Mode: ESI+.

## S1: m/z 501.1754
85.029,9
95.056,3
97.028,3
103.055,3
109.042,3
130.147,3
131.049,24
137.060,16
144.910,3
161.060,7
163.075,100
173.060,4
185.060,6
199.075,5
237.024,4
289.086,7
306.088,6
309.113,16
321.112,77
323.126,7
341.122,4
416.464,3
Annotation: The ion is C26H29O10+. It comes off at 263 s.
Peaks: 321.112 = C20H17O4+; 309.113 = C19H17O4+; 289.086 = C19H13O3+; 199.075 = C13H11O2+; 185.060 = C12H9O2+; 173.060 = C11H9O2+; 163.075 = C10H11O2+; 161.060 = C10H9O2+; 137.060 = C8H9O2+; 131.049 = C9H7O+; 85.029 = C4H5O2+

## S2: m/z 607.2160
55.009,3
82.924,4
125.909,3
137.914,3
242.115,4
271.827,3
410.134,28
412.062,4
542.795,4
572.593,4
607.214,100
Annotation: Not annotated. It comes off at 357 s.

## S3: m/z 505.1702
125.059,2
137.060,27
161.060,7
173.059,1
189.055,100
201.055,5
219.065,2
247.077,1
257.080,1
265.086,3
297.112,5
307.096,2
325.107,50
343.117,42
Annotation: The ion is C25H29O11+. It comes off at 238 s.
Peaks: 343.117 = C19H19O6+; 325.107 = C19H17O5+; 297.112 = C18H17O4+; 201.055 = C12H9O3+; 189.055 = C11H9O3+; 161.060 = C10H9O2+; 137.060 = C8H9O2+

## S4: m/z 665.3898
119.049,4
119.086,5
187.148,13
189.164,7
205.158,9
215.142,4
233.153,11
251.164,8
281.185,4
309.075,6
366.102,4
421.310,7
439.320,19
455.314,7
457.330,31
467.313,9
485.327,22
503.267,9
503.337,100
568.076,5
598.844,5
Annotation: Likely formula C36H56O11 ([M+H]+, ion C36H57O11+). Likely class: Prenol lipids. It comes off at 315 s.
Peaks: 503.337 = C30H47O6+; 503.267 = C28H39O8+; 485.327 = C30H45O5+; 457.330 = C29H45O4+; 455.314 = C29H43O4+; 439.320 = C29H43O3+; 421.310 = C29H41O2+; 309.075 = C18H13O5+; 251.164 = C15H23O3+; 233.153 = C15H21O2+; 205.158 = C14H21O+; 189.164 = C14H21+; 187.148 = C14H19+; 119.086 = C9H11+; 119.049 = C8H7O+

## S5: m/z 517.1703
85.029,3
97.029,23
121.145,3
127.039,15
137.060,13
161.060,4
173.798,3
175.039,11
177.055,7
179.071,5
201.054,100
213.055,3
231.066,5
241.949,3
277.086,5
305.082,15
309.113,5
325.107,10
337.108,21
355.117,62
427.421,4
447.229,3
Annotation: The ion is C26H29O11+. It comes off at 236 s.
Peaks: 355.117 = C20H19O6+; 337.108 = C20H17O5+; 325.107 = C19H17O5+; 309.113 = C19H17O4+; 305.082 = C19H13O4+; 277.086 = C18H13O3+; 231.066 = C13H11O4+; 201.054 = C12H9O3+; 179.071 = C10H11O3+; 177.055 = C10H9O3+; 175.039 = C10H7O3+; 137.060 = C8H9O2+; 127.039 = C6H7O3+; 97.029 = C5H5O2+

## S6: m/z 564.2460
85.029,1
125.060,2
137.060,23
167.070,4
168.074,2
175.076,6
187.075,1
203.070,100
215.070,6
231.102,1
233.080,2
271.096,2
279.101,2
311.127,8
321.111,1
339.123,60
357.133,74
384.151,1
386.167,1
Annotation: The ion is C28H38NO11+. It comes off at 266 s.
Peaks: 357.133 = C20H21O6+; 339.123 = C20H19O5+; 311.127 = C19H19O4+; 215.070 = C13H11O3+; 203.070 = C12H11O3+; 175.076 = C11H11O2+; 137.060 = C8H9O2+

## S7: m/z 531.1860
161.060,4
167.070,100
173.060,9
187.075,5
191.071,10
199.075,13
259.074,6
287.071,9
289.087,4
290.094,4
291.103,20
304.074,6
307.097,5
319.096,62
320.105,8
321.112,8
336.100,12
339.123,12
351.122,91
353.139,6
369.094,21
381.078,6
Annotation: The ion is C27H31O11+. It comes off at 300 s.
Peaks: 353.139 = C21H21O5+; 351.122 = C21H19O5+; 339.123 = C20H19O5+; 336.100 = C20H16O5+•; 321.112 = C20H17O4+; 319.096 = C20H15O4+; 307.097 = C19H15O4+; 291.103 = C19H15O3+; 287.071 = C19H11O3+; 199.075 = C13H11O2+; 191.071 = C11H11O3+; 187.075 = C12H11O2+; 173.060 = C11H9O2+; 167.070 = C9H11O3+
Candidates for C27H32O12 [M+H-H2O]+, with the chance of each: COc1cc(C2Oc3c(OC)cc(C=CC=O)cc3C2COC2OC(CO)C(O)C(O)C2O)cc(OC)c1O (18%); other (82%)

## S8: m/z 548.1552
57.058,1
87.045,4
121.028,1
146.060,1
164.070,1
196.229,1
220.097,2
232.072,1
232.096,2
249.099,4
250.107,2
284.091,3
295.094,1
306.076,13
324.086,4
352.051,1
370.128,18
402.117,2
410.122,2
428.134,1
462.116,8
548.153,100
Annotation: Not annotated. It comes off at 272 s.

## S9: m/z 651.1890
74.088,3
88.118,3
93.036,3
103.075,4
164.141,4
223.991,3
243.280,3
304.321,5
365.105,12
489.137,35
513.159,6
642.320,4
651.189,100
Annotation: The ion is C28H36NaO16+. It comes off at 243 s.
Peaks: 651.189 = C28H36NaO16+ (precursor); 489.137 = C22H26NaO11+; 365.105 = C12H22NaO11+; 103.075 = C5H11O2+

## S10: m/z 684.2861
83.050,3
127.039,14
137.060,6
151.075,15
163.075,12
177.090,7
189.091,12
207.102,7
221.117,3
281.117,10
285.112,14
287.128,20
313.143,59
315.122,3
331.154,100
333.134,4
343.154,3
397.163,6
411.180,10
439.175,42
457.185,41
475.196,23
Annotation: Likely formula C32H42O15 ([M+NH4]+, ion C32H46NO15+). It comes off at 310 s.
Peaks: 475.196 = C25H31O9+; 457.185 = C25H29O8+; 411.180 = C24H27O6+; 397.163 = C23H25O6+; 331.154 = C19H23O5+; 313.143 = C19H21O4+; 287.128 = C17H19O4+; 285.112 = C17H17O4+; 281.117 = C18H17O3+; 207.102 = C12H15O3+; 189.091 = C12H13O2+; 177.090 = C11H13O2+; 163.075 = C10H11O2+; 151.075 = C9H11O2+; 137.060 = C8H9O2+; 127.039 = C6H7O3+

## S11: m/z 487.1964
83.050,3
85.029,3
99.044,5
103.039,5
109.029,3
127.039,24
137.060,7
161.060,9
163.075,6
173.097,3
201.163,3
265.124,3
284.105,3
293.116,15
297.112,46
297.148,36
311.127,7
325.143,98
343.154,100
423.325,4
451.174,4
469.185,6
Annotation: The ion is C26H31O9+. It comes off at 311 s.
Peaks: 469.185 = C26H29O8+ loss of H2O; 343.154 = C20H23O5+; 325.143 = C20H21O4+; 311.127 = C19H19O4+; 297.148 = C19H21O3+; 297.112 = C18H17O4+; 293.116 = C19H17O3+; 163.075 = C10H11O2+; 161.060 = C10H9O2+; 137.060 = C8H9O2+; 127.039 = C6H7O3+; 103.039 = C4H7O3+; 99.044 = C5H7O2+

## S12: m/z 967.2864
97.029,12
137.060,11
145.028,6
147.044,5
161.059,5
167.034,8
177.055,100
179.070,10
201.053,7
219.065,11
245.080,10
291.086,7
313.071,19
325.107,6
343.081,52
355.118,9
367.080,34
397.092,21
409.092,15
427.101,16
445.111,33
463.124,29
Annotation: Not annotated. It comes off at 293 s.

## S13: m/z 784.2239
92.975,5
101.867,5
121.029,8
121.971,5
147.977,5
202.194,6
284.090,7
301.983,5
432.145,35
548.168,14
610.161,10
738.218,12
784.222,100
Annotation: Not annotated. It comes off at 298 s.

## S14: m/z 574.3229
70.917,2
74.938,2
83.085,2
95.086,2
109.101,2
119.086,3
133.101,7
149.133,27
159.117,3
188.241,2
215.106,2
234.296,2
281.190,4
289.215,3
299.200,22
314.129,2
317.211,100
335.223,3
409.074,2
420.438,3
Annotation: Likely formula C28H44O11 ([M+NH4]+, ion C28H48NO11+). It comes off at 320 s.
Peaks: 317.211 = C20H29O3+; 299.200 = C20H27O2+; 281.190 = C20H25O+; 149.133 = C11H17+; 133.101 = C10H13+

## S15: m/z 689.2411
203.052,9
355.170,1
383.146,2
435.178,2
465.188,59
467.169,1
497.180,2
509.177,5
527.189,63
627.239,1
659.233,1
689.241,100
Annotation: Likely formula C32H42O15 ([M+Na]+, ion C32H42NaO15+). It comes off at 310 s.
Peaks: 689.241 = C32H42NaO15+ (precursor); 527.189 = C26H32NaO10+; 509.177 = C26H30NaO9+; 465.188 = C25H30NaO7+; 203.052 = C6H12NaO6+

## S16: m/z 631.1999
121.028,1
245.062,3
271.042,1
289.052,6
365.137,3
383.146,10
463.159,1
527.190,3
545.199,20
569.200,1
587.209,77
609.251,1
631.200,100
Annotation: Likely formula C29H36O14 ([M+Na]+, ion C29H36NaO14+). It comes off at 298 s.
Peaks: 631.200 = C29H36NaO14+ (precursor); 587.209 = C28H36NaO12+ loss of CO2; 545.199 = C26H34NaO11+ loss of C3H2O3; 383.146 = C20H24NaO6+; 289.052 = C9H14NaO9+

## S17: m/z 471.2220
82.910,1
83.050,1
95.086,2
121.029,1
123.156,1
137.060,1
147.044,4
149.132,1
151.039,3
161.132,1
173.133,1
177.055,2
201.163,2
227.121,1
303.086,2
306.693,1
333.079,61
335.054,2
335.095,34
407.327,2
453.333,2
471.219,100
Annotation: Likely formula C21H36O10 ([M+Na]+, ion C21H36NaO10+). It comes off at 324 s.
Peaks: 471.219 = C21H36NaO10+ (precursor); 335.095 = C11H20NaO10+; 333.079 = C11H18NaO10+; 151.039 = C8H7O3+; 147.044 = C9H7O2+
Candidates for C21H36O10 [M+Na]+, with the chance of each: CC(C)=CCCC(C)=CCOC1OC(COC2OC(CO)C(O)C2O)C(O)C(O)C1O (9%); Linalyl beta-vicianoside, C=CC(C)(CCC=C(C)C)OC1OC(COC2OCC(O)C(O)C2O)C(O)C(O)C1O (6%); C=CC(C)(CCC=C(C)C)OC1OC(COC2OC(CO)C(O)C2O)C(O)C(O)C1O (5%); C=CC(C)(CCC=C(C)C)OC1OC(COC2OCC(O)(CO)C2O)C(O)C(O)C1O (4%); other (76%)

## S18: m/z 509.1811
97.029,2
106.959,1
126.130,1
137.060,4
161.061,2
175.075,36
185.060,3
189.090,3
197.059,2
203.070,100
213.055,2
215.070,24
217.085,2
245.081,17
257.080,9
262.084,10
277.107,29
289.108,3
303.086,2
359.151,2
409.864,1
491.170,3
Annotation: Formula only (level 4): ion C28H29O9+; adduct uncertain. It comes off at 290 s.
Peaks: 277.107 = C15H17O5+; 257.080 = C15H13O4+; 245.081 = C14H13O4+; 215.070 = C13H11O3+; 203.070 = C12H11O3+; 175.075 = C11H11O2+; 137.060 = C8H9O2+

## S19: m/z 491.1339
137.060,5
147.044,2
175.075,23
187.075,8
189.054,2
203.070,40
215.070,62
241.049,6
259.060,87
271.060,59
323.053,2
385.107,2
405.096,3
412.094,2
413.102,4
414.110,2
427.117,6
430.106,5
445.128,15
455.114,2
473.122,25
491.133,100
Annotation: The ion is C27H23O9+. It comes off at 294 s.
Peaks: 491.133 = C27H23O9+ (precursor); 473.122 = C27H21O8+ loss of H2O; 445.128 = C26H21O7+ loss of CH2O2; 427.117 = C26H19O6+ loss of CH2O2 + H2O; 413.102 = C25H17O6+ loss of C2H6O3; 271.060 = C15H11O5+; 259.060 = C14H11O5+; 241.049 = C14H9O4+; 215.070 = C13H11O3+; 203.070 = C12H11O3+; 187.075 = C12H11O2+; 175.075 = C11H11O2+; 137.060 = C8H9O2+

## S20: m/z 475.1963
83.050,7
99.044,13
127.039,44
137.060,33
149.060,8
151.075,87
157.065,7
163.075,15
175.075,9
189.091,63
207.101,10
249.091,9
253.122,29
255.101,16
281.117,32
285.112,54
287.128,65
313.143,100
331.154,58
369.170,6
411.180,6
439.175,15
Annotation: The ion is C25H31O9+. It comes off at 310 s.
Peaks: 439.175 = C25H27O7+ loss of 2 H2O; 411.180 = C24H27O6+ loss of CH2O2 + H2O; 369.170 = C22H25O5+; 331.154 = C19H23O5+; 313.143 = C19H21O4+; 287.128 = C17H19O4+; 285.112 = C17H17O4+; 281.117 = C18H17O3+; 255.101 = C16H15O3+; 253.122 = C17H17O2+; 249.091 = C17H13O2+; 207.101 = C12H15O3+; 189.091 = C12H13O2+; 175.075 = C11H11O2+; 163.075 = C10H11O2+; 157.065 = C11H9O+; 151.075 = C9H11O2+; 149.060 = C9H9O2+; 137.060 = C8H9O2+; 127.039 = C6H7O3+; 99.044 = C5H7O2+; 83.050 = C5H7O+

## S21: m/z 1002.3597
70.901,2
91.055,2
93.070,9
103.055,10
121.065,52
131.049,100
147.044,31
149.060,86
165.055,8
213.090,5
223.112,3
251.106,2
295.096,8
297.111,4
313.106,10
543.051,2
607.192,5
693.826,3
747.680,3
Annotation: Likely formula C48H56O22 ([M+NH4]+, ion C48H60NO22+). It comes off at 251 s.
Peaks: 607.192 = C18H39O22+; 313.106 = C18H17O5+; 295.096 = C18H15O4+; 213.090 = C14H13O2+; 165.055 = C9H9O3+; 149.060 = C9H9O2+; 147.044 = C9H7O2+; 131.049 = C9H7O+; 121.065 = C8H9O+; 103.055 = C8H7+; 93.070 = C7H9+

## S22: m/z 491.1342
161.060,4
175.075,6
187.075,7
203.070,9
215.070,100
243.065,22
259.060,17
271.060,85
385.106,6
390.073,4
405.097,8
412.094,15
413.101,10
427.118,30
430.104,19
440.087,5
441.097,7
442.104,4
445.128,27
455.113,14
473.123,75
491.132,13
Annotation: The ion is C27H23O9+. It comes off at 324 s.
Peaks: 491.132 = C27H23O9+ (precursor); 473.123 = C27H21O8+ loss of H2O; 455.113 = C27H19O7+ loss of 2 H2O; 445.128 = C26H21O7+ loss of CH2O2; 441.097 = C26H17O7+ loss of CH6O2; 430.104 = C25H18O7+•; 427.118 = C26H19O6+ loss of CH2O2 + H2O; 413.101 = C25H17O6+ loss of C2H6O3; 412.094 = C25H16O6+•; 405.097 = C23H17O7+ loss of C4H6O2; 385.106 = C24H17O5+; 271.060 = C15H11O5+; 259.060 = C14H11O5+; 243.065 = C14H11O4+; 215.070 = C13H11O3+; 203.070 = C12H11O3+; 187.075 = C12H11O2+; 175.075 = C11H11O2+; 161.060 = C10H9O2+

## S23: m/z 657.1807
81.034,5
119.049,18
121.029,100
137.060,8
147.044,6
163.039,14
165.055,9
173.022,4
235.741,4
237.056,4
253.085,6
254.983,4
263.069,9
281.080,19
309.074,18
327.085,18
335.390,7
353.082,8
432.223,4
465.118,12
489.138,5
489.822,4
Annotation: The ion is C32H33O15+. It comes off at 285 s.
Peaks: 489.138 = C24H25O11+; 465.118 = C25H21O9+; 353.082 = C23H13O4+; 327.085 = C18H15O6+; 281.080 = C17H13O4+; 263.069 = C17H11O3+; 165.055 = C9H9O3+; 163.039 = C9H7O3+; 147.044 = C9H7O2+; 137.060 = C8H9O2+; 121.029 = C7H5O2+; 119.049 = C8H7O+; 81.034 = C5H5O+

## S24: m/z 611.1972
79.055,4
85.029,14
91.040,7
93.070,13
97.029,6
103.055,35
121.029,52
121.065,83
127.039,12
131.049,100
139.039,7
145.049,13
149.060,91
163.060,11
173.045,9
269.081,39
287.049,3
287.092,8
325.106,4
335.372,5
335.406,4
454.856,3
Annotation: The ion is C28H35O15+. It comes off at 241 s.
Peaks: 287.092 = C16H15O5+; 269.081 = C16H13O4+; 173.045 = C7H9O5+; 163.060 = C6H11O5+; 149.060 = C9H9O2+; 145.049 = C6H9O4+; 139.039 = C7H7O3+; 131.049 = C9H7O+; 127.039 = C6H7O3+; 121.065 = C8H9O+; 121.029 = C7H5O2+; 103.055 = C8H7+; 97.029 = C5H5O2+; 93.070 = C7H9+; 91.040 = C3H7O3+; 85.029 = C4H5O2+

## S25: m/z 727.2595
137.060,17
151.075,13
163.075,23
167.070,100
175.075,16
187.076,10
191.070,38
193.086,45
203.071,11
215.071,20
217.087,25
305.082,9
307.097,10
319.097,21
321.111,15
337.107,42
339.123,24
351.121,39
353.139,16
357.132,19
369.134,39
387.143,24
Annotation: The ion is C37H43O15+. It comes off at 309 s.
Peaks: 387.143 = C21H23O7+; 369.134 = C21H21O6+; 357.132 = C20H21O6+; 353.139 = C21H21O5+; 351.121 = C21H19O5+; 339.123 = C20H19O5+; 337.107 = C20H17O5+; 321.111 = C20H17O4+; 319.097 = C20H15O4+; 307.097 = C19H15O4+; 305.082 = C19H13O4+; 217.087 = C13H13O3+; 215.071 = C13H11O3+; 203.071 = C12H11O3+; 193.086 = C11H13O3+; 191.070 = C11H11O3+; 187.076 = C12H11O2+; 175.075 = C11H11O2+; 167.070 = C9H11O3+; 163.075 = C10H11O2+; 151.075 = C9H11O2+; 137.060 = C8H9O2+

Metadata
Organism or sample type: Vitex agnus-castus
Acquired on: Orbitrap Fusion
Study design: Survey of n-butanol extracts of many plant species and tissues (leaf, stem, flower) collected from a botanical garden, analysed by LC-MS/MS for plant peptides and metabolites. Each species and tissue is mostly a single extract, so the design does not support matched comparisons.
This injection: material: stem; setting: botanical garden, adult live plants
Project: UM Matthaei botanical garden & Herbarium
